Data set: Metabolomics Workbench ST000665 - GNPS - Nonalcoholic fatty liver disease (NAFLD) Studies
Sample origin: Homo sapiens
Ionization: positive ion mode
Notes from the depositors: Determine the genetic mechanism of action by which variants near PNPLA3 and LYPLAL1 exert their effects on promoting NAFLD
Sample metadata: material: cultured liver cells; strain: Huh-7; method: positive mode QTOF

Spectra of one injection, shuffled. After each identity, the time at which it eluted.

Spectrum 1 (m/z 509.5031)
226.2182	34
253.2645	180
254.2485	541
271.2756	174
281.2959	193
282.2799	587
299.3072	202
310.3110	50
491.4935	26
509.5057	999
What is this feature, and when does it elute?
Peaks explained: 299.3072 C18H39N2O+, 282.2799 C18H36NO+, 281.2959 C18H37N2+, 271.2756 C16H35N2O+, 254.2485 C16H32NO+, 253.2645 C16H33N2+. C32H65N2O2+; most likely C32H64N2O2 as [M+H]+. No structure assigned. Likely class: Fatty Acyls. (p = 0.93). Elutes at 6.5 min.
Chance of each structure for C32H64N2O2 [M+H]+: 50% N-[2-(tetradecanoylamino)ethyl]hexadecanamide, CCCCCCCCCCCCCCCC(=O)NCCNC(=O)CCCCCCCCCCCCC | 50% not listed

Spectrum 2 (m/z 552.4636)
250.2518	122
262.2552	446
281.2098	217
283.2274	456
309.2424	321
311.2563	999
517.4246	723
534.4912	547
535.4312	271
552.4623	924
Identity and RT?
Fragment formulas: 517.4246 C33H57O4+, 283.2274 C17H31O3+, 262.2552 C18H32N+. Formula only (level 4): ion C33H62NO5+; adduct uncertain. Elutes at 6.1 min.

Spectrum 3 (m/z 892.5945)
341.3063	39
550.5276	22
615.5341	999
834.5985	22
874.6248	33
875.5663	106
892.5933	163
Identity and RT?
Fragment formulas: 875.5663 C46H84O13P+, 615.5341 C40H71O4+. Fragments are those of a phosphatidylinositol. Mass fits PI 37:3, C46H83O13P, as [M+NH4]+. Elutes at 6.1 min.

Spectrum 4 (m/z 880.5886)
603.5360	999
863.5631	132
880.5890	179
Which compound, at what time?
Fragment formulas: 863.5631 C45H84O13P+, 603.5360 C39H71O4+. Lipid: PI 36:2 (C45H83O13P, [M+NH4]+). Sum composition; the individual chains are not resolved. Elutes at 5.8 min.

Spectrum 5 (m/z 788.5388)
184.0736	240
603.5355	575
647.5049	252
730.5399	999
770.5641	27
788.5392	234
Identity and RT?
Assigned ions: 730.5399 C40H77NO8P+, 647.5049 C36H72O7P+, 603.5355 C39H71O4+. C42H79NO10P+; most likely C42H78NO10P as [M+H]+. No structure assigned. Likely class: Glycerophospholipids. (p = 0.96). Elutes at 5.9 min.

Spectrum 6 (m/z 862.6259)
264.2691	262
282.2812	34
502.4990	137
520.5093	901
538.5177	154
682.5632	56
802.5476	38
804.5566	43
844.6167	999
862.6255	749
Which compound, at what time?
Neutral losses: H2O (water) to 844.6167. Marker ions: 264.2691 d18:1 sphingoid base. C46H87NO13, seen as [M+H]+: Hex2Cer 18:1;O2/16:0. Belongs to dihexosylceramide. Elutes at 5.9 min.

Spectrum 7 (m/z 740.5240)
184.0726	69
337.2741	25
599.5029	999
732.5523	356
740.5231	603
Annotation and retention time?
Main product ions: 599.5029 C39H67O4+, 184.0726 C5H15NO4P+. Ion formula C41H75NO8P+; adduct and structure open. Likely class: Glycerophospholipids. (p = 0.93). Elutes at 6.2 min.

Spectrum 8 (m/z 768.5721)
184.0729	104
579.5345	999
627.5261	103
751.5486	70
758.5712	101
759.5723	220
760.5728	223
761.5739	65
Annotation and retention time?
Fragments: 751.5486 C40H80O10P+, 579.5345 C37H71O4+. Fragments are those of a phosphatidylglycerol (or its isomer BMP). Mass fits PG 34:0, C40H79O10P, as [M+NH4]+. Sum composition; the individual chains are not resolved. Elutes at 6.4 min.

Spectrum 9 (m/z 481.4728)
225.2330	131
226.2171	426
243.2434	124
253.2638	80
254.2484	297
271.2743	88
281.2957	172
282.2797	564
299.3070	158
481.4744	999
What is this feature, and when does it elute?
Assigned ions: 282.2797 C18H36NO+, 226.2171 C14H28NO+. C30H61N2O2+; most likely C30H60N2O2 as [M+H]+. No structure assigned. (p = 0.98). Elutes at 5.9 min.
Chance of each structure for C30H60N2O2 [M+H]+: 20% CCCCCCCCCCCCCCCC(=O)NCCNC(=O)CCCCCCCCCCC (in silico) | 9% N-[2-(tetradecanoylamino)ethyl]tetradecanamide, CCCCCCCCCCCCCC(=O)NCCNC(=O)CCCCCCCCCCCCC | 71% not listed

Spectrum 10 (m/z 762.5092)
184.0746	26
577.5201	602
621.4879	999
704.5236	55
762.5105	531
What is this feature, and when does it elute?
phosphatidylethanolamine; PE 38:7; C43H72NO8P; [M+H]+. Only the total of carbons and double bonds is known. Elutes at 5.8 min.

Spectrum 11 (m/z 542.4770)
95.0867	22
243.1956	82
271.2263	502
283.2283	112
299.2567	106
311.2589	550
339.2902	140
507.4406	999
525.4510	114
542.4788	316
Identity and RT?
Fragments: 507.4406 C32H59O4+, 339.2902 C21H39O3+, 311.2589 C19H35O3+, 271.2263 C16H31O3+. [M+NH4]+ of DG 13:0_16:1, C32H60O5 (rule-based lipid annotation). Elutes at 6.5 min.

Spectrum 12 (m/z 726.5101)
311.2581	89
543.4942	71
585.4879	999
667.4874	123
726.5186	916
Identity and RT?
Fragments: 585.4879 C38H65O4+, 311.2581 C19H35O3+. phosphatidylethanolamine; PE 35:4; C40H72NO8P; [M+H]+. Elutes at 6.0 min.

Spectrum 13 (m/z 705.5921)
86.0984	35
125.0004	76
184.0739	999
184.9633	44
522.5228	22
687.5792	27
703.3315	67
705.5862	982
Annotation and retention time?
Main product ions: 184.0739 C5H15NO4P+, 125.0004 C2H6O4P+. sphingomyelin; SM 34:0;O2; C39H81N2O6P; [M+H]+. Only the total of carbons and double bonds is known. Elutes at 6.2 min.

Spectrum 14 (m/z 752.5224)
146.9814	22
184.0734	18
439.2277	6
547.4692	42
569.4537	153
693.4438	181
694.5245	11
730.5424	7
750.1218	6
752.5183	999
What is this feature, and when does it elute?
Fragment formulas: 693.4438 C37H67NaO8P+, 146.9814 C2H5NaO4P+. C40H76NNaO8P+; most likely C40H76NO8P as [M+Na]+. No structure assigned. Likely class: Glycerophospholipids. (p = 0.98). Elutes at 5.7 min.

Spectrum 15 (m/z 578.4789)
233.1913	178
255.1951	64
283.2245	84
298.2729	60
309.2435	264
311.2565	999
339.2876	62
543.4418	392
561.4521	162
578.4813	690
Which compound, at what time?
Assigned ions: 561.4521 C35H61O5+, 543.4418 C35H59O4+, 309.2435 C19H33O3+, 298.2729 C18H36NO2+, 255.1951 C15H27O3+, 233.1913 C16H25O+. Fragments are those of a diacylglycerol. Mass fits DG 32:4, C35H60O5, as [M+NH4]+. Only the total of carbons and double bonds is known. Elutes at 6.5 min.

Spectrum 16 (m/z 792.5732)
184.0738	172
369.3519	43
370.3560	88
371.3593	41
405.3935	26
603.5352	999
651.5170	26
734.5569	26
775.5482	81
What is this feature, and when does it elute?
Fragment formulas: 775.5482 C42H80O10P+, 603.5352 C39H71O4+, 369.3519 C27H45+. phosphatidylglycerol (or its isomer BMP); PG 36:2; C42H79O10P; [M+NH4]+. Elutes at 6.0 min.

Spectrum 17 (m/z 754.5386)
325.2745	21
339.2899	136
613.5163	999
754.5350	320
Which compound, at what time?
PE 37:4, C42H76NO8P, [M+H]+; phosphatidylethanolamine by its class-specific fragments. Elutes at 6.7 min.

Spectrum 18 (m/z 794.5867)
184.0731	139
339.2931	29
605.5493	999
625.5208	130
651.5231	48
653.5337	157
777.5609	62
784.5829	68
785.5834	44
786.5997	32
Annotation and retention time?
Main product ions: 777.5609 C42H82O10P+, 653.5337 C39H73O7+, 651.5231 C39H71O7+, 605.5493 C39H73O4+. Level 3: PG 36:1 | C42H81O10P | [M+NH4]+. Only the total of carbons and double bonds is known. Elutes at 6.5 min.

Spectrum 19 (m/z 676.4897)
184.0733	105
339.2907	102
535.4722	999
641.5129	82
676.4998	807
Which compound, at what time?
Fragments: 535.4722 C34H63O4+, 339.2907 C21H39O3+, 184.0733 C5H15NO4P+. Level 4: C36H71NO8P+. Elutes at 6.0 min.
